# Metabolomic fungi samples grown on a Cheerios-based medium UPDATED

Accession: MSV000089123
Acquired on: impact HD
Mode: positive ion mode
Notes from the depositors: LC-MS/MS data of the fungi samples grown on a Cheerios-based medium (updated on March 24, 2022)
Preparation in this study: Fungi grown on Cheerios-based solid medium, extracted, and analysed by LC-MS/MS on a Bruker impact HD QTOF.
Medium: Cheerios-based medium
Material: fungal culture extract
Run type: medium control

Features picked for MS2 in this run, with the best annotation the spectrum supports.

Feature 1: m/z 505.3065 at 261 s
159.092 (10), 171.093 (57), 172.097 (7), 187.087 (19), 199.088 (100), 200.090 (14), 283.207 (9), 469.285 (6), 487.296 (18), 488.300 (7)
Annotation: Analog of Teraspiridole A (CC(=O)OC1CC2C(C)(C)OC(=O)C=CC2(C)C2CCC3(C)OC4(CC3C12C)c1ccccc1N1C(=O)C(C)NC14); mass difference -58.0055, -C2H2O2. (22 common, 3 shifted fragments) So [M+H]+ of C31H40N2O4. Treat the relationship as a lead only.
Assigned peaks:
487.296: C31H39N2O3+ (loss of H2O)
199.088: C12H11N2O+
187.087: C11H11N2O+
171.093: C11H11N2+
159.092: C10H11N2+

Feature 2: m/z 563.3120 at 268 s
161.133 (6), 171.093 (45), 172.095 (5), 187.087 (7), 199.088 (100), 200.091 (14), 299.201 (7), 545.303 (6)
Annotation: Neutral formula C33H42N2O6 ([M+H]+); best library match Teraspiridole A, SMILES CC(=O)OC1CC2C(C)(C)OC(=O)C=CC2(C)C2CCC3(C)OC4(CC3C12C)c1ccccc1N1C(=O)C(C)NC14.
Assigned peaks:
545.303: C33H41N2O5+ (loss of H2O)
299.201: C20H27O2+
199.088: C12H11N2O+
187.087: C11H11N2O+
171.093: C11H11N2+
161.133: C12H17+

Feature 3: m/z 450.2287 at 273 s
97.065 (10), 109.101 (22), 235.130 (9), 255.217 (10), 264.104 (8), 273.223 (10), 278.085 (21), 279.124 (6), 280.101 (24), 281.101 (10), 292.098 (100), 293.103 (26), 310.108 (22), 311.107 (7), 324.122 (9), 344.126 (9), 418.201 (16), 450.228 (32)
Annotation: Ion formula C27H32NO5+; adduct and structure open. Class: Quinolines and derivatives. Confidence 0.99.
Structure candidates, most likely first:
0.22 COc1ccc(C2(O)c3c(ccc(C=CC(C)(O)CCC=C(C)C)c3O)NC(=O)C2OC)cc1 as [M+H-H2O]+
0.06 Penigequinolone A, COc1ccc(C2(O)c3c(ccc(C=CC4(C)CCC(C)(C)CO4)c3O)NC(=O)C2OC)cc1 as [M+H-H2O]+
0.05 Pesimquinolone D, C=C(C)C1CCC(C)=CC1c1ccc2c(c1O)C(O)(c1ccc(OC)cc1)C(OC)C(=O)N2 as [M+H]+
0.05 Yaequinolone J1, COc1ccc(C2(O)c3c(ccc4c3OC(C)(CCC=C(C)C)C=C4)NC(=O)C2OC)cc1 as [M+H]+
0.62 other
Assigned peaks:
450.228: C27H32NO5+ (precursor)
418.201: C26H28NO4+ (loss of CH4O)
310.108: C18H16NO4+ (loss of C9H16O)
292.098: C18H14NO3+ (loss of C9H18O2)
279.124: C15H19O5+ (loss of C12H13N)
278.085: C17H12NO3+ (loss of C10H20O2)
264.104: C17H14NO2+ (loss of C10H18O3)
109.101: C8H13+
97.065: C6H9O+

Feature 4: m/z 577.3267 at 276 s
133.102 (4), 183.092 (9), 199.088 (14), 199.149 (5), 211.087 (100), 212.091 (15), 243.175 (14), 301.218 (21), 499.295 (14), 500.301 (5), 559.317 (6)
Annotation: Level 2: Teraspiridole D 130092 | C34H44N2O6 | [M+H]+ | C1(=O)CCC2(C)C(CC(OC(C)=O)C3(C)C4CC5(OC4(C)CCC23)c2ccccc2N2C(=O)C3(CC3)NC25)C(C)(C)O1. Compound class: Organoheterocyclic compounds / Naphthofurans.
Assigned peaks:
559.317: C34H43N2O5+ (loss of H2O)
301.218: C20H29O2+
243.175: C17H23O+
211.087: C13H11N2O+
199.149: C15H19+
199.088: C12H11N2O+
183.092: C12H11N2+
133.102: C10H13+

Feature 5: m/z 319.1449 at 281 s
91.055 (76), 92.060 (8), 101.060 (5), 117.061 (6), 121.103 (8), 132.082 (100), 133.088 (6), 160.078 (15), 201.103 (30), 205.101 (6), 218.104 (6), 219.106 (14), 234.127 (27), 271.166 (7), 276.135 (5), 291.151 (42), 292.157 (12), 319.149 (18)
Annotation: Likely formula C20H18N2O2 ([M+H]+, ion C20H19N2O2+). Confidence 0.95.
Structure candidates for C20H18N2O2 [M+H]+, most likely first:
0.48 3,6-dibenzylidene-1,4-dimethylpiperazine-2,5-dione, Cn1c(=O)c(=Cc2ccccc2)n(C)c(=O)c1=Cc1ccccc1
0.52 other
Assigned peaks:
319.149: C20H19N2O2+ (precursor)
291.151: C19H19N2O+ (loss of CO)
219.106: C16H13N+•
205.101: C16H13+ (loss of C4H6N2O2)
201.103: C12H13N2O+ (loss of C8H6O)
132.082: C9H10N+ (loss of C11H9NO2)
121.103: C9H13+ (loss of C11H6N2O2)
101.060: C5H9O2+
91.055: C7H7+

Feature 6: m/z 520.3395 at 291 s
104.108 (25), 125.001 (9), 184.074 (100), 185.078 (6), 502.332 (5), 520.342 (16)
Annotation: lysophosphatidylcholine; LPC 18:2; C26H50NO7P; [M+H]+. The chain is known only by its carbons and double bonds.
Assigned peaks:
520.342: C26H51NO7P+ (precursor)
502.332: C26H49NO6P+ (loss of H2O)
184.074: C5H15NO4P+
125.001: C2H6O4P+
104.108: C5H14NO+

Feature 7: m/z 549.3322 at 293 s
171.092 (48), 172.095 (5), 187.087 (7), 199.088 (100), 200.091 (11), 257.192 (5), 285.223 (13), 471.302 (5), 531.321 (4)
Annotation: Level 3: related to the [M+H]+ ion of Teraspiridole A, CC(=O)OC1CC2C(C)(C)OC(=O)C=CC2(C)C2CCC3(C)OC4(CC3C12C)c1ccccc1N1C(=O)C(C)NC14, with +H2 -O (-13.9793 Da). (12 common, 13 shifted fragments) That gives C33H44N2O5 ([M+H]+). The scaffold is a hypothesis.
Assigned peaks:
531.321: C33H43N2O4+ (loss of H2O)
471.302: C31H39N2O2+ (loss of C2H6O3)
285.223: C20H29O+
199.088: C12H11N2O+
187.087: C11H11N2O+
171.092: C11H11N2+

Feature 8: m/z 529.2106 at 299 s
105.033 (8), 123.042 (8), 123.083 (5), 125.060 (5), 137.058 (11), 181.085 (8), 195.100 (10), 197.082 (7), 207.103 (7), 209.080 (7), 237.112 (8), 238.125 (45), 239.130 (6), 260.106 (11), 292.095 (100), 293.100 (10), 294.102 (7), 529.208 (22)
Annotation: Best structure, with high confidence: Asperphenamate, O=C(NC(COC(=O)C(Cc1ccccc1)NC(=O)c1ccccc1)Cc1ccccc1)c1ccccc1 (C32H30N2O4, [M+Na]+). Class: Carboxylic acids and derivatives. Confidence 0.97.
Structure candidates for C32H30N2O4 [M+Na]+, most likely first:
0.97 Asperphenamate, O=C(NC(COC(=O)C(Cc1ccccc1)NC(=O)c1ccccc1)Cc1ccccc1)c1ccccc1
0.03 other
Assigned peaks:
529.208: C32H30N2NaO4+ (precursor)
292.095: C16H15NNaO3+
260.106: C16H15NNaO+
238.125: C16H16NO+ (*CC(Cc1ccccc1)NC(=O)c1ccccc1)
207.103: C12H15O3+
181.085: C8H14NaO3+
125.060: C7H9O2+
105.033: C7H5O+ benzoyl

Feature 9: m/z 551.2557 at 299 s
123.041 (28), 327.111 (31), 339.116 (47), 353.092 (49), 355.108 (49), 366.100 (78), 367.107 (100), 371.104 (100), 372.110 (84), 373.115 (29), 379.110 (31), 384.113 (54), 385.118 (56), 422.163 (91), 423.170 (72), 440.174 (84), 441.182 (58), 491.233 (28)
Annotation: Likely formula C34H34N2O5 ([M+H]+, ion C34H35N2O5+). Confidence 0.93.
Assigned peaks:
491.233: C32H31N2O3+ (loss of C2H4O2)
441.182: C27H25N2O4+ (loss of C7H10O)
440.174: C27H24N2O4+•
423.170: C27H23N2O3+ (loss of C7H12O2)
422.163: C27H22N2O3+•
385.118: C23H17N2O4+ (loss of C11H18O)
384.113: C23H16N2O4+•
379.110: C24H15N2O3+ (loss of C10H20O2)
372.110: C22H16N2O4+•
371.104: C22H15N2O4+ (loss of C12H20O)
367.107: C23H15N2O3+ (loss of C11H20O2)
366.100: C23H14N2O3+•
355.108: C22H15N2O3+ (loss of C12H20O2)
353.092: C22H13N2O3+ (loss of C12H22O2)
339.116: C22H15N2O2+
327.111: C18H17NO5+•

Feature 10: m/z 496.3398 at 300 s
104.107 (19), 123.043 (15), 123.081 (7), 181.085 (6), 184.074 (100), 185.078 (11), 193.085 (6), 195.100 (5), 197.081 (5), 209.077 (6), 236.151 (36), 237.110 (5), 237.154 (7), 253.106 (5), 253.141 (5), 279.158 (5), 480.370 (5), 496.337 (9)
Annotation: Lipid: LPC 16:0 (C24H50NO7P, [M+H]+).
Assigned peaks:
496.337: C24H51NO7P+ (precursor)
184.074: C5H15NO4P+
123.081: C8H11O+
104.107: C5H14NO+

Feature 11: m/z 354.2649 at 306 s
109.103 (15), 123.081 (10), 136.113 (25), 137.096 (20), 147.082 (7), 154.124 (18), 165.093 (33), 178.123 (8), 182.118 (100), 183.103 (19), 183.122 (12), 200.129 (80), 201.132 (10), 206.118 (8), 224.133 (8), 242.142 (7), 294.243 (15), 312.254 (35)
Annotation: Ion formula C20H36NO4+; adduct and structure open. Confidence 1.00.
Assigned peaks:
312.254: C18H34NO3+ (loss of C2H2O)
294.243: C18H32NO2+ (loss of C2H4O2)
200.129: C10H18NO3+ (loss of C10H18O)
183.103: C10H15O3+ (loss of C10H21NO)
182.118: C10H16NO2+ (loss of C10H20O2)
178.123: C11H16NO+ (loss of C9H20O3)
154.124: C9H16NO+
147.082: C10H11O+
137.096: C9H13O+
136.113: C9H14N+
123.081: C8H11O+

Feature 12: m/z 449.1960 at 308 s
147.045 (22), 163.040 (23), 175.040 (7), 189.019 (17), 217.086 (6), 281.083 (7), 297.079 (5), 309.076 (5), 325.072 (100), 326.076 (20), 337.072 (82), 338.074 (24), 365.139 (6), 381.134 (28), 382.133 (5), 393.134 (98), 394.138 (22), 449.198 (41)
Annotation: Likely formula C27H28O6 ([M+H]+, ion C27H29O6+). Confidence 0.93.
Structure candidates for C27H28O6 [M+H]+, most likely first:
0.48 Aspulvinone O, CC(C)=CCc1cc(C=C2OC(=O)C(c3cc(CC=C(C)C)c(O)cc3O)=C2O)ccc1O
0.52 other
Assigned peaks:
449.198: C27H29O6+ (precursor)
393.134: C23H21O6+ (loss of C4H8)
381.134: C22H21O6+ (loss of C5H8)
365.139: C22H21O5+ (loss of C5H8O)
337.072: C19H13O6+ (loss of C8H16)
325.072: C18H13O6+ (loss of C9H16)
309.076: C18H13O5+ (loss of C9H16O)
297.079: C17H13O5+ (loss of C10H16O)
281.083: C17H13O4+ (loss of C10H16O2)
217.086: C13H13O3+
175.040: C10H7O3+
163.040: C9H7O3+
147.045: C9H7O2+

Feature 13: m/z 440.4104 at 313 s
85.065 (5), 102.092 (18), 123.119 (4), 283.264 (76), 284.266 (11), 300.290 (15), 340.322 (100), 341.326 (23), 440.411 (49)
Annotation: Likely formula C27H53NO3 ([M+H]+, ion C27H54NO3+). Confidence 0.94.
Structure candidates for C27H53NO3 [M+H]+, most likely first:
0.20 CCCCCCCCCCCCCCCC(=O)OCCN1C(C)(C)CC(O)CC1(C)C (in silico)
0.80 other
Assigned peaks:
440.411: C27H54NO3+ (precursor)
340.322: C21H42NO2+ (loss of C6H12O)
300.290: C18H38NO2+ (loss of C9H16O)
283.264: C18H35O2+ (loss of C9H19NO)
102.092: C5H12NO+
85.065: C5H9O+

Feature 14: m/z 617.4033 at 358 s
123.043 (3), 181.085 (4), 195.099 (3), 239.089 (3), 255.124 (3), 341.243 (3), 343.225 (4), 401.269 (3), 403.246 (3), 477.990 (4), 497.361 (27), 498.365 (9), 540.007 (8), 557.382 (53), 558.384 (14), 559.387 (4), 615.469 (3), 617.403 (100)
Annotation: Likely formula C34H58O8 ([M+Na]+, ion C34H58NaO8+). Confidence 0.93.
Assigned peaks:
617.403: C34H58NaO8+ (precursor)
557.382: C32H54NaO6+ (loss of C2H4O2)
497.361: C30H50NaO4+ (loss of C4H8O4)
403.246: C22H36NaO5+
343.225: C20H32NaO3+
255.124: C13H19O5+
239.089: C10H16NaO5+
181.085: C8H14NaO3+

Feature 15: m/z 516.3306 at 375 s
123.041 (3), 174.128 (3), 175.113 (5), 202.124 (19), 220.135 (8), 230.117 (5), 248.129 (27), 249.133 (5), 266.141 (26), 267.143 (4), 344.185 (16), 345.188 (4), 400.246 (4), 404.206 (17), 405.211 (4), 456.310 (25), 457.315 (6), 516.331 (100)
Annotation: Likely formula C28H47NO6 ([M+Na]+, ion C28H47NNaO6+). Confidence 0.92.
Assigned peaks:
516.331: C28H47NNaO6+ (precursor)
456.310: C26H43NNaO4+ (loss of C2H4O2)
404.206: C20H31NNaO6+ (loss of C8H16)
400.246: C22H35NNaO4+ (loss of C6H12O2)
344.185: C18H27NNaO4+ (loss of C10H20O2)
266.141: C14H20NO4+
248.129: C14H18NO3+
220.135: C13H18NO2+
202.124: C13H16NO+
175.113: C12H15O+
174.128: C12H16N+

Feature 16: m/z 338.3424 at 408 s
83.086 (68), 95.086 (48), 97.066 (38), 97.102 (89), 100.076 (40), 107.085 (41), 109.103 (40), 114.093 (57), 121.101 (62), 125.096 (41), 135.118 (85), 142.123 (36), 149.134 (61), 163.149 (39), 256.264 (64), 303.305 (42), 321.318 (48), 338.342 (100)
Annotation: Ion formula C22H44NO+; adduct and structure open. Class: Fatty Acyls. Confidence 1.00.
Assigned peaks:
338.342: C22H44NO+ (precursor)
321.318: C22H41O+ (loss of NH3)
303.305: C22H39+ (loss of H2O + NH3)
256.264: C16H34NO+ (loss of C6H10)
163.149: C12H19+ (loss of C10H25NO)
149.134: C11H17+ (loss of C11H27NO)
142.123: C8H16NO+ (loss of C14H28)
135.118: C10H15+
125.096: C8H13O+
121.101: C9H13+
114.093: C6H12NO+
109.103: C8H13+
107.085: C8H11+
100.076: C5H10NO+
97.102: C7H13+
97.066: C6H9O+
95.086: C7H11+
83.086: C6H11+

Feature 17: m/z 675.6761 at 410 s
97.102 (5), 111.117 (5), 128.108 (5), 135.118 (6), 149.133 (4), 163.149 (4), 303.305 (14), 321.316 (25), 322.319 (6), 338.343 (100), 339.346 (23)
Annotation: Ion formula C44H87N2O2+; adduct and structure open. Class: Fatty Acyls. Confidence 0.99.
Assigned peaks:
338.343: C22H44NO+
321.316: C22H41O+
303.305: C22H39+
163.149: C12H19+
149.133: C11H17+
135.118: C10H15+
128.108: C7H14NO+
111.117: C8H15+
97.102: C7H13+

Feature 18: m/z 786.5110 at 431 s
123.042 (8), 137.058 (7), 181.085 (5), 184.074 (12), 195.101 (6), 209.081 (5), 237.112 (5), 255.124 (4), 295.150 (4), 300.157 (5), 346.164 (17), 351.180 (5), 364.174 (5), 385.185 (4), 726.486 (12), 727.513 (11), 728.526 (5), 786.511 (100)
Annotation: Formula only (level 4): ion C45H73NO8P+; adduct uncertain.
Assigned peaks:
786.511: C45H73NO8P+ (precursor)
727.513: C44H72O6P+ (loss of CHNO2)
726.486: C43H69NO6P+ (loss of C2H4O2)
300.157: C11H27NO6P+
295.150: C23H19+
255.124: C13H19O5+
184.074: C5H15NO4P+

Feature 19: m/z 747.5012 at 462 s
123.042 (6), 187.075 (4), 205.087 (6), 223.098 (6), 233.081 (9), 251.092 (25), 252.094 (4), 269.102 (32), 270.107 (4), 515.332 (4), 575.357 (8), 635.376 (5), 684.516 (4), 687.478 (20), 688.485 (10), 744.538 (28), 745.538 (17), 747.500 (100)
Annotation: Unknown.

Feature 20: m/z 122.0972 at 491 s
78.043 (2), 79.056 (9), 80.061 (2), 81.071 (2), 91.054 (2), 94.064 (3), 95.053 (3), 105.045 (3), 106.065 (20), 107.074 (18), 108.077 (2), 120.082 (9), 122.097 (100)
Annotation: Likely formula C8H11N ([M+H]+, ion C8H12N+). Class: Pyridines and derivatives. Confidence 0.99.
Structure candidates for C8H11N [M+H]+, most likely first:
0.38 2,4,6-Trimethylpyridine, Cc1cc(C)nc(C)c1
0.04 2,3,6-trimethylpyridine, Cc1ccc(C)c(C)n1
0.58 other
Assigned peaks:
122.097: C8H12N+ (precursor)
107.074: C7H9N+•
106.065: C7H8N+ (loss of CH4)
91.054: C7H7+ (loss of CH5N)
81.071: C6H9+ (loss of C2H3N)

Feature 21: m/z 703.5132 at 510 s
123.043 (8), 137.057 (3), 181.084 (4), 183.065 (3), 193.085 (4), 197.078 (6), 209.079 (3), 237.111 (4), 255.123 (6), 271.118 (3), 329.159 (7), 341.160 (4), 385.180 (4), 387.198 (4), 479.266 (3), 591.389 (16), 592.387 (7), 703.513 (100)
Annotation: Not annotated.

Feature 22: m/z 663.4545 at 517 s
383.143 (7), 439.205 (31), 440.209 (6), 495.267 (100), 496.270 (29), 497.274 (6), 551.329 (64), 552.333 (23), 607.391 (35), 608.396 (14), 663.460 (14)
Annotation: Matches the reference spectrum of Tris(2,4-di-tert-butylphenyl)phosphate. Formula C42H63O4P, ion [M+H]+, structure CC(C)(C)c1ccc(OP(=O)(Oc2ccc(C(C)(C)C)cc2C(C)(C)C)Oc2ccc(C(C)(C)C)cc2C(C)(C)C)c(C(C)(C)C)c1.
Assigned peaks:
663.460: C42H64O4P+ (precursor)
607.391: C38H56O4P+ (loss of C4H8)
551.329: C34H48O4P+ (loss of C8H16)
495.267: C30H40O4P+ (loss of C12H24)
439.205: C26H32O4P+
383.143: C22H24O4P+

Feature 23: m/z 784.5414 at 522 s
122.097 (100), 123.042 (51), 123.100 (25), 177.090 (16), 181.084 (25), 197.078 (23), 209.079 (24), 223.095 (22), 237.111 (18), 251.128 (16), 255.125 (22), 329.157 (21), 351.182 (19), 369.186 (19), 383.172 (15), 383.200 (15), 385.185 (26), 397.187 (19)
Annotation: No annotation.

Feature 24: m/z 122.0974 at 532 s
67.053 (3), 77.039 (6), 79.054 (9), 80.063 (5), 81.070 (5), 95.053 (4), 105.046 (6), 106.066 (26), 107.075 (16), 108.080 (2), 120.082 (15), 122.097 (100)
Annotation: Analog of 3,5-Dimethylpyridine (Cc1cncc(C)c1); mass difference +14.0157, +CH2. (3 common, 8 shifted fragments) That gives C8H11N ([M+H]+). Likely change: one more CH2 (methylated form or homolog). The scaffold is a hypothesis.
Assigned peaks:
122.097: C8H12N+ (precursor)
107.075: C7H9N+•
106.066: C7H8N+ (loss of CH4)
81.070: C6H9+ (loss of C2H3N)
79.054: C6H7+ (loss of C2H5N)
77.039: C6H5+ (loss of C2H7N)
67.053: C5H7+ (loss of C3H5N)

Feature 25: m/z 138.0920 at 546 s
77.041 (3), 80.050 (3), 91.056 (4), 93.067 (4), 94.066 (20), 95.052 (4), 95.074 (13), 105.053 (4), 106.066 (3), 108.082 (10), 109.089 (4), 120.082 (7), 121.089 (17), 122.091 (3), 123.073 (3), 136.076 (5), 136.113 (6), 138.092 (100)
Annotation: Likely formula C8H11NO ([M+H]+, ion C8H12NO+). Confidence 0.88.
Assigned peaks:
138.092: C8H12NO+ (precursor)
121.089: C8H11N+•
120.082: C8H10N+ (loss of H2O)
108.082: C7H10N+ (loss of CH2O)
106.066: C7H8N+ (loss of CH4O)
94.066: C6H8N+ (loss of C2H4O)
91.056: C7H7+ (loss of CH5NO)
80.050: C5H6N+ (loss of C3H6O)
